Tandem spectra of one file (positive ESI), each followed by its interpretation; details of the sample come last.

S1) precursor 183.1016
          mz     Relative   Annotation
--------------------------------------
     99.0441          999 C5H7O2+ (C5H8O lost)
    125.0597          647 C7H9O2+ (C3H6O lost)
    165.0910          639
    183.1017          552 C10H15O3+ precursor
    123.0804          477
    137.0961          440 C9H13O+ (CH2O2 lost)
     95.0856          301 C7H11+ (C3H4O3 lost)
    155.1067          290 C9H15O2+ (CO lost)
     97.0648          279 C6H9O+ (C4H6O2 lost)
     93.0699          254 C7H9+ (C3H6O3 lost)
    147.0804          219 C10H11O+ (2 H2O lost)
    127.0753          196 C7H11O2+ (C3H4O lost)
    119.0856          173 C9H11+ (CH2O2 + H2O lost)
    109.1012          135 C8H13+ (C2H2O3 lost)
    141.0910          126 C8H13O2+ (C2H2O lost)
     81.0700          122      C6H9+
     95.0492           66 C6H7O+ (C4H8O2 lost)
    109.0648           54 C7H9O+ (C3H6O2 lost)
    105.0699           43 C8H9+ (C2H6O3 lost)
     79.0544           39
    101.0597           37
     85.0649           33
    113.0597           31
     85.0285           30
     83.0493           29
     91.0542           23
    168.0603           21
Call: The ion is C10H15O3+. Retention time: 3.5 min.

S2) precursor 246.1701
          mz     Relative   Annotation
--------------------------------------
     99.0440          999    C5H7O2+
    211.1326          608 C12H19O3+ (H2O + NH3 lost)
     95.0491          577     C6H7O+
    153.0909          511 C9H13O2+ (C3H11NO2 lost)
    169.1222          452 C10H17O2+ (C2H7NO2 lost)
    135.0803          445
    109.0647          362     C7H9O+
    193.1221          359 C12H17O2+ (2 H2O + NH3 lost)
    151.1117          288 C10H15O+ (C2H9NO3 lost)
    211.0974          206
    175.1116          192 C12H15O+ (H9NO3 lost)
    133.1011          177
    193.0859          163
     95.0854          110     C7H11+
    123.0803          101
     93.0699           93      C7H9+
    119.0855           65     C9H11+
    165.0909           53
    229.1430           52 C12H21O4+ (NH3 lost)
    111.0803           47    C7H11O+
    107.0854           46     C8H11+
    229.1075           44
    147.0803           36
    183.1015           33
    149.0961           31
    109.1011           29
     99.0802           22
Call: The ion is C12H24NO4+. Retention time: 3.5 min.

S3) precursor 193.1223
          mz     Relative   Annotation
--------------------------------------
    135.0805          999
    133.1013          291
     93.0700          177      C7H9+
    175.1118          124 C12H15O+ (H2O lost)
    107.0856          121 C8H11+ (C4H6O2 lost)
    117.0911          114 C6H13O2+ (C6H4 lost)
    105.0700           80 C8H9+ (C4H8O2 lost)
    193.1218           77 C12H17O2+ precursor
    123.0805           61
    151.1118           59 C10H15O+ (C2H2O lost)
    147.0805           52 C10H11O+ (C2H6O lost)
    109.0649           50 C7H9O+ (C5H8O lost)
     91.0543           46      C7H7+
     99.0441           40 C5H7O2+ (C7H10 lost)
    165.0911           40
    117.0699           37
     95.0492           37
    119.0856           33
     79.0544           33
    147.1169           29
    175.0753           27
    109.1012           27
    151.0756           27
    157.1013           22
    111.0805           21
Call: The ion is C12H17O2+. Retention time: 3.6 min.

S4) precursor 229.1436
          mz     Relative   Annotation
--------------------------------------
     99.0440          999    C5H7O2+
     95.0491          639     C6H7O+
    135.0803          346
    169.1222          334 C10H17O2+ (C2H4O2 lost)
    109.0647          281     C7H9O+
    153.0909          253 C9H13O2+ (C3H8O2 lost)
    151.1117          149 C10H15O+ (C2H6O3 lost)
    133.1011          117
    211.1327           92 C12H19O3+ (H2O lost)
     93.0699           87      C7H9+
    175.1117           85 C12H15O+ (3 H2O lost)
    193.1222           78 C12H17O2+ (2 H2O lost)
     95.0854           50     C7H11+
    111.0804           45    C7H11O+
    107.0855           40     C8H11+
    123.0803           38
    109.1011           30
     99.0803           25
Call: Ion C12H21O4+, likely [M+H]+ of C12H20O4; structure open. Retention time: 3.6 min.

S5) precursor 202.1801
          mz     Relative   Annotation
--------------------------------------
    202.1801          999 C11H24NO2+ precursor
    142.1591          690 C9H20N+ (C2H4O2 lost)
    100.1121          235    C6H14N+
     86.0965           37    C5H12N+
Call: Ion C11H24NO2+, likely [M+H]+ of C11H23NO2; structure open. Likely class: Carboxylic acids and derivatives. Retention time: 3.6 min.

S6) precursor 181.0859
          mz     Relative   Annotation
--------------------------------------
    181.0859          999 C10H13O3+ precursor
    135.0804          187
    163.0754          178 C10H11O2+ (H2O lost)
     95.0492          115 C6H7O+ (C4H6O2 lost)
     99.0441          112 C5H7O2+ (C5H6O lost)
    123.0440           92 C7H7O2+ (C3H6O lost)
    123.0804           82
     93.0699           82 C7H9+ (C3H4O3 lost)
    121.0648           74 C8H9O+ (C2H4O2 lost)
    139.0755           56 C8H11O2+ (C2H2O lost)
    121.1012           54
    111.0805           54 C7H11O+ (C3H2O2 lost)
     97.0648           50 C6H9O+ (C4H4O2 lost)
    107.0855           49 C8H11+ (C2H2O3 lost)
    153.0911           47 C9H13O2+ (CO lost)
     85.0285           42 C4H5O2+ (C6H8O lost)
    117.0699           29 C9H9+ (CH2O2 + H2O lost)
     79.0544           25      C6H7+
     83.0493           24 C5H7O+ (C5H6O2 lost)
    105.0699           21 C8H9+ (C2H4O3 lost)
    124.0519           20   C7H8O2+•
    163.1116           19
    109.0648           18 C7H9O+ (C3H4O2 lost)
     91.0543           18 C7H7+ (C3H6O3 lost)
    145.1012           18
    137.0597           15 C8H9O2+ (C2H4O lost)
     95.0855           14 C7H11+ (C3H2O3 lost)
    141.0545           13 C7H9O3+ (C3H4 lost)
     81.0701           12      C6H9+
    145.0649           12 C10H9O+ (2 H2O lost)
    111.0440           12 C6H7O2+ (C4H6O lost)
    107.0492           11 C7H7O+ (C3H6O2 lost)
    119.0856            8 C9H11+ (CH2O3 lost)
     83.0857            8 C6H11+ (C4H2O3 lost)
    138.0676            7
    139.1118            7
Call: The ion is C10H13O3+. Retention time: 3.6 min.

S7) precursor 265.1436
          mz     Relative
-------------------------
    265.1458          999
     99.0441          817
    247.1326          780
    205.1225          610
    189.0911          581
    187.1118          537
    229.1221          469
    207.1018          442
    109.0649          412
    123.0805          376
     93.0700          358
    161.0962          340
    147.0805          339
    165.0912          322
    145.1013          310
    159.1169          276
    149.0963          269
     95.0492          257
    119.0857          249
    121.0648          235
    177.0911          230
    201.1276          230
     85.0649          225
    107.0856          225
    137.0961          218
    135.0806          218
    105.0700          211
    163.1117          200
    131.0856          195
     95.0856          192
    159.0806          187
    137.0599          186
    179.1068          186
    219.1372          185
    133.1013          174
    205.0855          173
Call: No annotation. Retention time: 3.6 min.

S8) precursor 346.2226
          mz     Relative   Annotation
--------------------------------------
    153.0911          999   C9H13O2+
    293.1367          878
     95.0492          845     C6H7O+
    109.0649          815     C7H9O+
    165.0912          760
     99.0441          726    C5H7O2+
    311.1474          643
    167.1068          606
    127.0754          604   C7H11O2+
    265.1422          604
    311.1106          591
    275.1628          564
    293.1007          512
    275.1266          493
    247.1318          439
    265.1061          370
    293.1731          362
    123.0804          335
    149.0962          332
    235.1330          327  C14H19O3+
     83.0493          307     C5H7O+
    135.0804          299
    139.0755          291   C8H11O2+
     95.0856          287     C7H11+
    311.1845          270
    283.1525          265
    125.0597          258    C7H9O2+
    247.0956          257
    177.0912          257  C11H13O2+
    141.0911          254   C8H13O2+
    217.1225          252  C14H17O2+
     93.0699          250      C7H9+
    181.0860          246  C10H13O3+
    159.0805          240   C11H11O+
    233.1174          239  C14H17O3+
    151.0755          229   C9H11O2+
Call: Ion C17H32NO6+, likely [M+NH4]+ of C17H28O6; structure open. Retention time: 3.6 min.

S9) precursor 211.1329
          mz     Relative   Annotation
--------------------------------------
     99.0441          999    C5H7O2+
     95.0492          527     C6H7O+
    169.1223          277 C10H17O2+ (C2H2O lost)
    109.0648          235     C7H9O+
    135.0804          206
    153.0910          195 C9H13O2+ (C3H6O lost)
    211.1328          121 C12H19O3+ precursor
    151.1118          111 C10H15O+ (C2H4O2 lost)
    175.1118          108 C12H15O+ (2 H2O lost)
    133.1012           87
     93.0699           77      C7H9+
    193.1223           57 C12H17O2+ (H2O lost)
     95.0855           43     C7H11+
    107.0856           38
    111.0804           35
    105.0699           34
    123.0804           30
    147.1169           28
    109.1012           27
    121.0648           25
    119.0855           25
    157.1012           22
    147.0804           22
Call: The ion is C12H19O3+. Retention time: 3.6 min.

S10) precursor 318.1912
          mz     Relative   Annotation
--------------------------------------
    265.1436          999 C15H21O4+ (2 H2O + NH3 lost)
     95.0492          436     C6H7O+
    283.1537          404 C15H23O5+ (H2O + NH3 lost)
    153.0911          370   C9H13O2+
    247.1330          358 C15H19O3+ (H9NO3 lost)
     99.0441          263    C5H7O2+
    109.0648          165     C7H9O+
    183.1018          161  C10H15O3+
    205.1224          159  C13H17O2+
    229.1225          105 C15H17O2+ (H11NO4 lost)
    139.0754          102   C8H11O2+
    167.1067           98
    207.1016           94  C12H15O3+
     93.0699           93      C7H9+
    165.0911           86
    101.0598           85    C5H9O2+
    137.0961           84    C9H13O+
    187.1118           77   C13H15O+
    219.1379           75 C14H19O2+ (CH9NO4 lost)
     83.0493           72     C5H7O+
     85.0649           66     C5H9O+
    123.0805           66
    283.1183           64
    111.0805           61    C7H11O+
    181.0860           61
    301.1632           59
    127.0754           52   C7H11O2+
    223.1328           51 C13H19O3+ (C2H9NO3 lost)
    171.1016           48   C9H15O3+
    265.1095           47
    189.0910           46  C12H13O2+
    201.1274           46   C14H17O+
    121.0649           46     C8H9O+
    107.0856           45     C8H11+
    149.0961           45
    113.0597           42    C6H9O2+
Call: The ion is C15H28NO6+. Retention time: 3.6 min.

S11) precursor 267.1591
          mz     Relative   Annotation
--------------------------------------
    209.1173          999 C12H17O3+ (C3H6O lost)
    249.1486          974 C15H21O3+ (H2O lost)
    231.1380          593 C15H19O2+ (2 H2O lost)
    191.1067          556 C12H15O2+ (C3H8O2 lost)
    189.1275          482 C13H17O+ (C2H6O3 lost)
    267.1594          469 C15H23O4+ precursor
     99.0441          466    C5H7O2+
    123.0805          395
    167.1068          352
    149.0962          347
    109.0648          325     C7H9O+
    207.1381          311 C13H19O2+ (C2H4O2 lost)
    125.0598          283    C7H9O2+
    145.1012          245
    173.0962          237 C12H13O+ (C3H10O3 lost)
    141.0910          227   C8H13O2+
    213.1274          218 C15H17O+ (3 H2O lost)
    121.1012          217
    171.1169          212 C13H15+ (C2H8O4 lost)
    101.0598          205    C5H9O2+
    111.0805          203    C7H11O+
     93.0700          183      C7H9+
     95.0492          182     C6H7O+
    139.0755          176   C8H11O2+
    135.0805          176
     95.0856          173     C7H11+
    107.0856          172     C8H11+
    163.1118          167   C11H15O+
    221.0811          153
    119.0856          151     C9H11+
    161.0961          144   C11H13O+
     97.0649          141     C6H9O+
    131.0856          136    C10H11+
     81.0701          135      C6H9+
    121.0648          134     C8H9O+
    105.0699          132      C8H9+
Call: The ion is C15H23O4+. Retention time: 3.6 min.

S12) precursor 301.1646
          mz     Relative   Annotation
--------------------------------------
     95.0492          999     C6H7O+
    153.0911          528   C9H13O2+
     99.0441          176    C5H7O2+
    109.0649          155     C7H9O+
    265.1444          107 C15H21O4+ (2 H2O lost)
    247.1335           79 C15H19O3+ (3 H2O lost)
    207.1016           76 C12H15O3+ (C3H10O3 lost)
    219.1368           59
     85.0649           54     C5H9O+
    205.1224           51 C13H17O2+ (C2H8O4 lost)
     83.0493           50     C5H7O+
    113.0597           47    C6H9O2+
     93.0700           46      C7H9+
    283.1546           46 C15H23O5+ (H2O lost)
    123.0805           44
    107.0856           39
    111.0806           39
    167.1068           39
    161.0962           37
    135.0805           34
    189.0911           32
    165.0911           32
    229.1226           32
    101.0598           31
    139.0753           31
    149.0963           30
    187.1118           30
     95.0855           30
    145.1013           30
    125.0962           28
    125.0598           28
    137.0961           27
    127.0754           27
    121.0648           27
    119.0856           26
    111.0264           26
Call: Ion C15H25O6+, likely [M+H]+ of C15H24O6; structure open. Retention time: 3.6 min.

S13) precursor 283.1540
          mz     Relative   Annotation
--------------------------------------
    265.1437          999 C15H21O4+ (H2O lost)
     99.0441          921    C5H7O2+
     95.0492          737     C6H7O+
    247.1332          697 C15H19O3+ (2 H2O lost)
    109.0649          445     C7H9O+
    205.1225          418 C13H17O2+ (C2H6O3 lost)
    189.0911          379 C12H13O2+ (C3H10O3 lost)
    229.1226          305 C15H17O2+ (3 H2O lost)
    123.0805          285
    187.1119          281 C13H15O+ (C2H8O4 lost)
    153.0912          263   C9H13O2+
    165.0912          244
    207.1017          242 C12H15O3+ (C3H8O2 lost)
     93.0700          235      C7H9+
    283.1533          234 C15H23O5+ precursor
    139.0755          198   C8H11O2+
    219.1381          197 C14H19O2+ (CH2O2 + H2O lost)
    121.0649          195     C8H9O+
    145.1013          194
    149.0963          193
    161.0963          190   C11H13O+
    159.1170          187    C12H15+
    107.0856          186     C8H11+
    125.0598          186    C7H9O2+
    147.0805          177   C10H11O+
    101.0598          175    C5H9O2+
    167.1068          173
    201.1275          170 C14H17O+ (CH6O4 lost)
    183.1016          169  C10H15O3+
    111.0805          164    C7H11O+
    119.0856          164     C9H11+
    137.0962          161    C9H13O+
    135.0805          160
     85.0650          157     C5H9O+
    177.0912          157  C11H13O2+
     95.0856          147     C7H11+
Call: The ion is C15H23O5+. Retention time: 3.6 min.

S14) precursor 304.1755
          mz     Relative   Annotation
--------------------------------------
    251.1279          999 C14H19O4+ (2 H2O + NH3 lost)
    125.0597          860    C7H9O2+
    269.1384          614 C14H21O5+ (H2O + NH3 lost)
    209.1173          375 C12H17O3+ (C2H9NO3 lost)
    233.1174          354 C14H17O3+ (H9NO3 lost)
     99.0441          298    C5H7O2+
    223.1330          287 C13H19O3+ (CH7NO3 lost)
    127.0754          277   C7H11O2+
    205.1224          266 C13H17O2+ (CH9NO4 lost)
    191.1067          170  C12H15O2+
    101.0597          167    C5H9O2+
    287.1484          147 C14H23O6+ (NH3 lost)
    215.1068          146 C14H15O2+ (H11NO4 lost)
    139.0754          141   C8H11O2+
    109.0648          125     C7H9O+
    187.1118          109   C13H15O+
    135.0804          108
    173.0961          103   C12H13O+
    123.0804           97
    111.0804           91    C7H11O+
     95.0491           86     C6H7O+
    129.0546           83    C6H9O3+
     97.0648           82     C6H9O+
    113.0597           80    C6H9O2+
    141.0909           78   C8H13O2+
    153.0911           76   C9H13O2+
    169.0862           76   C9H13O3+
    163.1118           75   C11H15O+
    269.1030           74
    167.1068           66
     95.0856           65     C7H11+
    193.0861           64  C11H13O3+
    145.1013           60
    149.0962           57
    181.1222           50  C11H17O2+
    107.0855           45     C8H11+
Call: Ion C14H26NO6+, likely [M+NH4]+ of C14H22O6; structure open. Retention time: 3.6 min.

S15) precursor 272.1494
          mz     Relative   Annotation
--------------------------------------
    237.1124          999 C13H17O4+ (H2O + NH3 lost)
    219.1018          638 C13H15O3+ (2 H2O + NH3 lost)
    255.1229          425 C13H19O5+ (NH3 lost)
    191.1068          397 C12H15O2+ (CH7NO3 lost)
    173.0962          302 C12H13O+ (CH9NO4 lost)
    201.0911          156 C13H13O2+ (H9NO3 lost)
    177.0911          137 C11H13O2+ (C2H9NO3 lost)
    272.1505          120 C13H22NO5+ precursor
    159.0806          101   C11H11O+
     99.0441          100    C5H7O2+
    149.0962           86
    209.1173           71 C12H17O3+ (CH5NO2 lost)
    139.0755           62   C8H11O2+
    125.0598           51    C7H9O2+
    161.0963           51   C11H13O+
    109.0648           51     C7H9O+
    145.1014           47
    135.0441           42    C8H7O2+
    131.0856           39
    121.0649           38
    195.1018           37
    163.1119           34
    237.0744           30
    111.0441           28
    179.0704           28
     95.0492           26
    175.1118           26
    163.0754           24
    135.0805           24
     93.0700           23
     97.0649           21
    255.0874           20
Call: Ion C13H22NO5+, likely [M+NH4]+ of C13H18O5; structure open. Retention time: 3.6 min.

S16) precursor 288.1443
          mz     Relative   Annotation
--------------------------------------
    253.1073          999 C13H17O5+ (H2O + NH3 lost)
    235.0968          676 C13H15O4+ (2 H2O + NH3 lost)
    141.0547          528    C7H9O3+
    271.1180          498 C13H19O6+ (NH3 lost)
    207.1018          398 C12H15O3+ (CH7NO3 lost)
    193.0861          274 C11H13O3+ (C2H9NO3 lost)
    183.1017          239  C10H15O3+
    165.0912          223
    217.0863          220 C13H13O3+ (H9NO3 lost)
     95.0492          210     C6H7O+
    189.0910          189 C12H13O2+ (CH9NO4 lost)
     99.0441          182    C5H7O2+
    175.0755          181  C11H11O2+
    125.0598          165    C7H9O2+
    225.1124          149 C12H17O4+ (CH5NO2 lost)
    235.1320          118
    211.0967          116 C11H15O4+ (C2H7NO2 lost)
     97.0649          105     C6H9O+
    209.1174           94 C12H17O3+ (CH5NO3 lost)
    147.0805           91   C10H11O+
    109.0649           85     C7H9O+
    113.0597           85    C6H9O2+
    123.0441           85    C7H7O2+
    217.1217           84
    123.0804           81
    253.1438           79
    155.0702           75   C8H11O3+
    127.0754           69   C7H11O2+
    161.0962           64   C11H13O+
    252.1320           54
    288.1421           53 C13H22NO6+ precursor
    191.1069           53 C12H15O2+ (CH7NO4 lost)
    101.0598           52    C5H9O2+
    153.0912           49   C9H13O2+
    151.0754           47   C9H11O2+
    119.0855           47     C9H11+
Call: Ion C13H22NO6+, likely [M+NH4]+ of C13H18O6; structure open. Retention time: 3.6 min.

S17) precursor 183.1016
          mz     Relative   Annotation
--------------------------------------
     99.0441          999 C5H7O2+ (C5H8O lost)
    165.0911          581
    125.0598          580 C7H9O2+ (C3H6O lost)
    183.1018          544 C10H15O3+ precursor
    137.0962          440 C9H13O+ (CH2O2 lost)
    123.0805          435
    155.1067          282 C9H15O2+ (CO lost)
     95.0856          277 C7H11+ (C3H4O3 lost)
     93.0700          239 C7H9+ (C3H6O3 lost)
     97.0649          239 C6H9O+ (C4H6O2 lost)
    147.0805          205 C10H11O+ (2 H2O lost)
    127.0754          203 C7H11O2+ (C3H4O lost)
    119.0856          165 C9H11+ (CH2O2 + H2O lost)
    141.0910          125 C8H13O2+ (C2H2O lost)
    109.1013          121 C8H13+ (C2H2O3 lost)
     81.0701          111      C6H9+
    168.0604           83
     95.0492           64 C6H7O+ (C4H8O2 lost)
    109.0649           56 C7H9O+ (C3H6O2 lost)
    105.0699           41 C8H9+ (C2H6O3 lost)
    101.0598           36
     79.0544           36
     83.0492           27
     85.0649           26
    113.0597           26
     85.0285           21
Call: The ion is C10H15O3+. Retention time: 3.6 min.

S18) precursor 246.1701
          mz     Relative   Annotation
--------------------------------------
     99.0441          999    C5H7O2+
    211.1329          852 C12H19O3+ (H2O + NH3 lost)
     95.0492          669     C6H7O+
    153.0911          627 C9H13O2+ (C3H11NO2 lost)
    169.1224          532 C10H17O2+ (C2H7NO2 lost)
    109.0648          355     C7H9O+
    151.1118          326 C10H15O+ (C2H9NO3 lost)
    135.0804          210
    211.0986          171
    193.1224          169 C12H17O2+ (2 H2O + NH3 lost)
    193.0860          112
    133.1012          104
     95.0855          103     C7H11+
    175.1118           94 C12H15O+ (H9NO3 lost)
    229.1072           92
    229.1436           90 C12H21O4+ (NH3 lost)
     93.0699           72      C7H9+
    165.0911           70
    183.1016           58 C10H15O3+ (C2H9NO lost)
    123.0804           57
    113.0597           54    C6H9O2+
    107.0856           38
    111.0805           37
    125.0598           32
    151.0758           32
    109.1012           29
    119.0856           29
    147.0805           23
Call: The ion is C12H24NO4+. Retention time: 3.6 min.

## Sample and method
Source given for the study: environmental samples
MS platform: Q Exactive
Study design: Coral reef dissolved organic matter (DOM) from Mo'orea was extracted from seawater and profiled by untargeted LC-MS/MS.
Method: Q Exactive LC-MS/MS, PPL extract
Setting: coral reef, Mo'orea
Material: seawater DOM (PPL extract)
Project: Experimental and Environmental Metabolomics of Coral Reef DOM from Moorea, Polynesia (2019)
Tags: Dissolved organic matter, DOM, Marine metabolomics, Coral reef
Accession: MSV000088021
